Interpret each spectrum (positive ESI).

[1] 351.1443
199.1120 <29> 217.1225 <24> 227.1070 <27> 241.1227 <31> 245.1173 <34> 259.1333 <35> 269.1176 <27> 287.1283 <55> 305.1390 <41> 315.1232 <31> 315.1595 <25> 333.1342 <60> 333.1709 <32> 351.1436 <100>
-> Composition C18H23O7+; not identified further. (p = 1.00). Retention time: 5.4 min.
Assigned peaks: m/z 199.1120 C14H15O+; m/z 217.1225 C14H17O2+; m/z 227.1070 C15H15O2+; m/z 241.1227 C16H17O2+; m/z 245.1173 C15H17O3+; m/z 259.1333 C16H19O3+; m/z 269.1176 C17H17O3+; m/z 287.1283 C17H19O4+; m/z 305.1390 C17H21O5+; m/z 315.1232 C18H19O5+; m/z 333.1342 C18H21O6+; m/z 351.1436 C18H23O7+ precursor

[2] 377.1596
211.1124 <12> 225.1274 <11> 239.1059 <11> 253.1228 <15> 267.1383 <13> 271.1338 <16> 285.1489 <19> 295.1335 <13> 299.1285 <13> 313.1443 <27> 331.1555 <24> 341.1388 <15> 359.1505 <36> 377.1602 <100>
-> Composition C20H25O7+; not identified further. (p = 1.00). Retention time: 5.4 min.
Assigned peaks: m/z 211.1124 C15H15O+; m/z 225.1274 C16H17O+; m/z 253.1228 C17H17O2+; m/z 267.1383 C18H19O2+; m/z 271.1338 C17H19O3+; m/z 285.1489 C18H21O3+; m/z 295.1335 C19H19O3+; m/z 299.1285 C18H19O4+; m/z 313.1443 C19H21O4+; m/z 331.1555 C19H23O5+; m/z 341.1388 C20H21O5+; m/z 359.1505 C20H23O6+; m/z 377.1602 C20H25O7+ precursor

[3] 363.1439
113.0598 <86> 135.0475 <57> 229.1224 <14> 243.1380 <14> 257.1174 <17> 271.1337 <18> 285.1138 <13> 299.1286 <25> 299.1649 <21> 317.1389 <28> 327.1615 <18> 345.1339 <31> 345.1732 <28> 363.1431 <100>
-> Composition C19H23O7+; not identified further. Possibly formed in the source. (p = 0.99). Retention time: 5.4 min.
Assigned peaks: m/z 113.0598 C6H9O2+; m/z 229.1224 C15H17O2+; m/z 243.1380 C16H19O2+; m/z 257.1174 C16H17O3+; m/z 271.1337 C17H19O3+; m/z 299.1286 C18H19O4+; m/z 317.1389 C18H21O5+; m/z 345.1339 C19H21O6+; m/z 363.1431 C19H23O7+ precursor

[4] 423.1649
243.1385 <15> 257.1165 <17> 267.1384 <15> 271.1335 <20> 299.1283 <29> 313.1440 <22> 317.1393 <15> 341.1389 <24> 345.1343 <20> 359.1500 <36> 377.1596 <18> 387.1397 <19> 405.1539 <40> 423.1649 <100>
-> C21H27O9+; most likely C21H26O9 as [M+H]+. No structure assigned. Likely class: Prenol lipids. (p = 0.86). Retention time: 5.5 min.
Assigned peaks: m/z 243.1385 C16H19O2+; m/z 267.1384 C18H19O2+; m/z 271.1335 C17H19O3+; m/z 299.1283 C18H19O4+; m/z 313.1440 C19H21O4+; m/z 317.1393 C18H21O5+; m/z 341.1389 C20H21O5+; m/z 345.1343 C19H21O6+; m/z 359.1500 C20H23O6+; m/z 377.1596 C20H25O7+; m/z 405.1539 C21H25O8+; m/z 423.1649 C21H27O9+ precursor

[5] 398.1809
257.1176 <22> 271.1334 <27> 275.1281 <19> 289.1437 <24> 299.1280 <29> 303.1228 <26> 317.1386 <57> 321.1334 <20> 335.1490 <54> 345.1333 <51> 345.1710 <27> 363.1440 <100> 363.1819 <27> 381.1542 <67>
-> C19H28NO8+; most likely C19H24O8 as [M+NH4]+. No structure assigned. (p = 0.98). Retention time: 5.5 min.
Assigned peaks: m/z 257.1176 C16H17O3+; m/z 271.1334 C17H19O3+; m/z 275.1281 C16H19O4+; m/z 289.1437 C17H21O4+; m/z 299.1280 C18H19O4+; m/z 303.1228 C17H19O5+; m/z 317.1386 C18H21O5+; m/z 321.1334 C17H21O6+; m/z 335.1490 C18H23O6+; m/z 345.1333 C19H21O6+; m/z 363.1440 C19H23O7+; m/z 381.1542 C19H25O8+

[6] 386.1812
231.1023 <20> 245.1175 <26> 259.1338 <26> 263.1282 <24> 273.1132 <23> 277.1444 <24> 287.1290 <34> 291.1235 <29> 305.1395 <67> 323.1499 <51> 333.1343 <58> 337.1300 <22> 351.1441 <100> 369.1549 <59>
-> C18H28NO8+; most likely C18H24O8 as [M+NH4]+. No structure assigned. (p = 0.99). Retention time: 5.5 min.
Assigned peaks: m/z 245.1175 C15H17O3+; m/z 259.1338 C16H19O3+; m/z 263.1282 C15H19O4+; m/z 273.1132 C16H17O4+; m/z 277.1444 C16H21O4+; m/z 287.1290 C17H19O4+; m/z 291.1235 C16H19O5+; m/z 305.1395 C17H21O5+; m/z 323.1499 C17H23O6+; m/z 333.1343 C18H21O6+; m/z 351.1441 C18H23O7+; m/z 369.1549 C18H25O8+

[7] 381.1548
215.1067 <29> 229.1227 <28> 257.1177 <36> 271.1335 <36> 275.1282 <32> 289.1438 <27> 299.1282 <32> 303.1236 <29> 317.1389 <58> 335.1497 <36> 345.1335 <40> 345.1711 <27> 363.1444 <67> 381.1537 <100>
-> Composition C19H25O8+; not identified further. (p = 1.00). Retention time: 5.5 min.
Assigned peaks: m/z 215.1067 C14H15O2+; m/z 229.1227 C15H17O2+; m/z 257.1177 C16H17O3+; m/z 271.1335 C17H19O3+; m/z 275.1282 C16H19O4+; m/z 289.1438 C17H21O4+; m/z 299.1282 C18H19O4+; m/z 303.1236 C17H19O5+; m/z 317.1389 C18H21O5+; m/z 335.1497 C18H23O6+; m/z 345.1335 C19H21O6+; m/z 363.1444 C19H23O7+; m/z 381.1537 C19H25O8+ precursor

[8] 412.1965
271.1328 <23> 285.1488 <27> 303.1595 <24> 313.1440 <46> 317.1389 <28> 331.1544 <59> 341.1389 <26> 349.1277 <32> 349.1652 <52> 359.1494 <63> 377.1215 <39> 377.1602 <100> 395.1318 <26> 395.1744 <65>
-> C20H30NO8+; most likely C20H26O8 as [M+NH4]+. No structure assigned. (p = 0.96). Retention time: 5.5 min.
Assigned peaks: m/z 271.1328 C17H19O3+; m/z 285.1488 C18H21O3+; m/z 303.1595 C18H23O4+; m/z 313.1440 C19H21O4+; m/z 317.1389 C18H21O5+; m/z 331.1544 C19H23O5+; m/z 341.1389 C20H21O5+; m/z 349.1277 C18H21O7+; m/z 349.1652 C19H25O6+; m/z 359.1494 C20H23O6+; m/z 377.1602 C20H25O7+

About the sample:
Source given for the study: environmental samples
MS platform: Q Exactive
Run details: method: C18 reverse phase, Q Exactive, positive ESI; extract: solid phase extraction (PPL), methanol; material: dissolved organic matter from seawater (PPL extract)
Title: Lab ETNP 2017 and 2018
